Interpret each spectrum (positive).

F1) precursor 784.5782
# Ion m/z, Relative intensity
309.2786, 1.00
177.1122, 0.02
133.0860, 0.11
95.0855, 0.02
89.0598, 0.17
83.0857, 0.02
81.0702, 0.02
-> Likely formula C40H78O13 ([M+NH4]+, ion C40H82NO13+). (p = 0.98). Eluted at 6.7 min.
Peak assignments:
89.0598 = C4H9O2+
133.0860 = C6H13O3+
309.2786 = C20H37O2+
Structure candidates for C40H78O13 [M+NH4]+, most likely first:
0.20 CCCCCCCCC=CCCCCCCCC(=O)OCCOCCOCCOCCOCCOCCOCCOCCOCCOCCOCCO (in silico)
0.80 none of these

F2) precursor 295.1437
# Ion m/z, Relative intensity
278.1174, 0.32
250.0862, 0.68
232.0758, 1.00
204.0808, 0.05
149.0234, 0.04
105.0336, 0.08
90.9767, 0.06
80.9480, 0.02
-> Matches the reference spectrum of Ethyl 2-cyano-3,3-diphenylacrylate. Formula C18H15NO2, ion [M+NH4]+, structure CCOC(=O)C(C#N)=C(c1ccccc1)c1ccccc1. Eluted at 6.7 min.
Peak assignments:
105.0336 = C7H5O+
204.0808 = C15H10N+ from *C(C#N)=C(c1ccccc1)c1ccccc1
232.0758 = C16H10NO+ from *C(=O)C(C#N)=C(c1ccccc1)c1ccccc1
250.0862 = C16H12NO2+ (C2H7N lost)
278.1174 = C18H16NO2+ (NH3 lost)

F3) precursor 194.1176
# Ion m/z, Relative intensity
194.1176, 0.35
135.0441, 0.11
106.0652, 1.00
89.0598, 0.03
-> Likely formula C11H15NO2 ([M+H]+, ion C11H16NO2+). (p = 1.00). Eluted at 6.9 min.
Peak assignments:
106.0652 = C7H8N+ (C4H8O2 lost)
135.0441 = C8H7O2+ (C3H9N lost)
194.1176 = C11H16NO2+ (precursor)
Structure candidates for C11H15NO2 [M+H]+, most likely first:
0.10 ethyl 3-anilinopropanoate, CCOC(=O)CCNc1ccccc1
0.03 ethyl 3-(4-aminophenyl)propanoate, CCOC(=O)CCc1ccc(N)cc1
0.87 none of these

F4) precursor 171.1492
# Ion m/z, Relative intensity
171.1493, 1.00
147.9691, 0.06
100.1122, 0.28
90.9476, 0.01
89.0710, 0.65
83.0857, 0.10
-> Likely formula C9H18N2O ([M+H]+, ion C9H19N2O+). (p = 0.98). Eluted at 7.3 min.
Peak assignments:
83.0857 = C6H11+ (C3H8N2O lost)
89.0710 = C3H9N2O+ (C6H10 lost)
100.1122 = C6H14N+ (C3H5NO lost)
171.1493 = C9H19N2O+ (precursor)
Structure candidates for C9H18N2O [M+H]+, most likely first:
0.24 1-Cyclohexyl-3-ethylurea, CCNC(=O)NC1CCCCC1
0.07 2-amino-N-cyclohexylpropanamide, CC(N)C(=O)NC1CCCCC1
0.69 none of these

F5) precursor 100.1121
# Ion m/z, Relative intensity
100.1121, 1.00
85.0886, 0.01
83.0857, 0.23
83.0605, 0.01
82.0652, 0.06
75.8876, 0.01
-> Ion formula C6H14N+; adduct and structure open. (p = 1.00). Eluted at 7.3 min.
Peak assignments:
83.0857 = C6H11+ (NH3 lost)
100.1121 = C6H14N+ (precursor)

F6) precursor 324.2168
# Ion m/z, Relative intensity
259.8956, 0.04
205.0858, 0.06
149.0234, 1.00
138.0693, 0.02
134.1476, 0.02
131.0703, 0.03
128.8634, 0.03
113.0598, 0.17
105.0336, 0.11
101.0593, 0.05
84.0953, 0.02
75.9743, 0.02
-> Ion formula C18H30NO4+; adduct and structure open. Likely class: Benzene and substituted derivatives. (p = 0.97). Eluted at 7.4 min.
Peak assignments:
101.0593 = C5H9O2+
105.0336 = C7H5O+
113.0598 = C6H9O2+
149.0234 = C8H5O3+

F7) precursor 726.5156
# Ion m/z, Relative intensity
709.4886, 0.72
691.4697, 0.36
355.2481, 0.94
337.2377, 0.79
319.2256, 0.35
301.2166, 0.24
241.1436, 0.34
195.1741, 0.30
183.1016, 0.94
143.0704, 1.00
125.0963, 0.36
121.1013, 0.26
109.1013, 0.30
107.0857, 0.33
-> Ion formula C40H72NO10+; adduct and structure open. (p = 0.98). Eluted at 7.5 min.
Peak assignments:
107.0857 = C8H11+
109.1013 = C8H13+
121.1013 = C9H13+
125.0963 = C8H13O+
143.0704 = C7H11O3+
183.1016 = C10H15O3+
195.1741 = C13H23O+
241.1436 = C13H21O4+
301.2166 = C20H29O2+
319.2256 = C20H31O3+
337.2377 = C20H33O4+
355.2481 = C20H35O5+
709.4886 = C40H69O10+ (NH3 lost)

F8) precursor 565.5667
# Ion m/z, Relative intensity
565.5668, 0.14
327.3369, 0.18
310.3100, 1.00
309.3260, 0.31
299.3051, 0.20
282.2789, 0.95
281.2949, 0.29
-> Ion formula C36H73N2O2+; adduct and structure open. Likely class: Fatty Acyls. (p = 1.00). Eluted at 8.1 min.
Peak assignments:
281.2949 = C18H37N2+
282.2789 = C18H36NO+
299.3051 = C18H39N2O+
309.3260 = C20H41N2+
310.3100 = C20H40NO+
327.3369 = C20H43N2O+
565.5668 = C36H73N2O2+ (precursor)

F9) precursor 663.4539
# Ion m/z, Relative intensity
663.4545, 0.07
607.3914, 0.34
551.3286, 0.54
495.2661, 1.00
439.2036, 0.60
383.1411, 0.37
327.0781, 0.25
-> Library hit: Tris(2,4-di-tert-butylphenyl)phosphate; C42H63O4P; [M+H]+; CC(C)(C)c1ccc(OP(=O)(Oc2ccc(C(C)(C)C)cc2C(C)(C)C)Oc2ccc(C(C)(C)C)cc2C(C)(C)C)c(C(C)(C)C)c1. Belongs to Organic phosphoric acids and derivatives. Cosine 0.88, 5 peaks. Eluted at 8.6 min.
Peak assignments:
383.1411 = C22H24O4P+
439.2036 = C26H32O4P+
495.2661 = C30H40O4P+
551.3286 = C34H48O4P+
607.3914 = C38H56O4P+ (C4H8 lost)
663.4545 = C42H64O4P+ (precursor)

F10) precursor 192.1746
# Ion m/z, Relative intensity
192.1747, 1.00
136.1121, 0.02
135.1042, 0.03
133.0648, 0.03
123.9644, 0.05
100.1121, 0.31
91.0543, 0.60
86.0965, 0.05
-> Ion formula C13H22N+; adduct and structure open. Likely class: Benzene and substituted derivatives. (p = 1.00). Eluted at 9.7 min.
Peak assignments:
86.0965 = C5H12N+
91.0543 = C7H7+
100.1121 = C6H14N+ (C7H8 lost)
136.1121 = C9H14N+ (C4H8 lost)
192.1747 = C13H22N+ (precursor)

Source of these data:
Source: Homo sapiens
Instrument: Q Exactive
Sample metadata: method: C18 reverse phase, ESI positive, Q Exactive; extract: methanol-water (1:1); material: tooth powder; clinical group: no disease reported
Title: phase2 1000 teeth
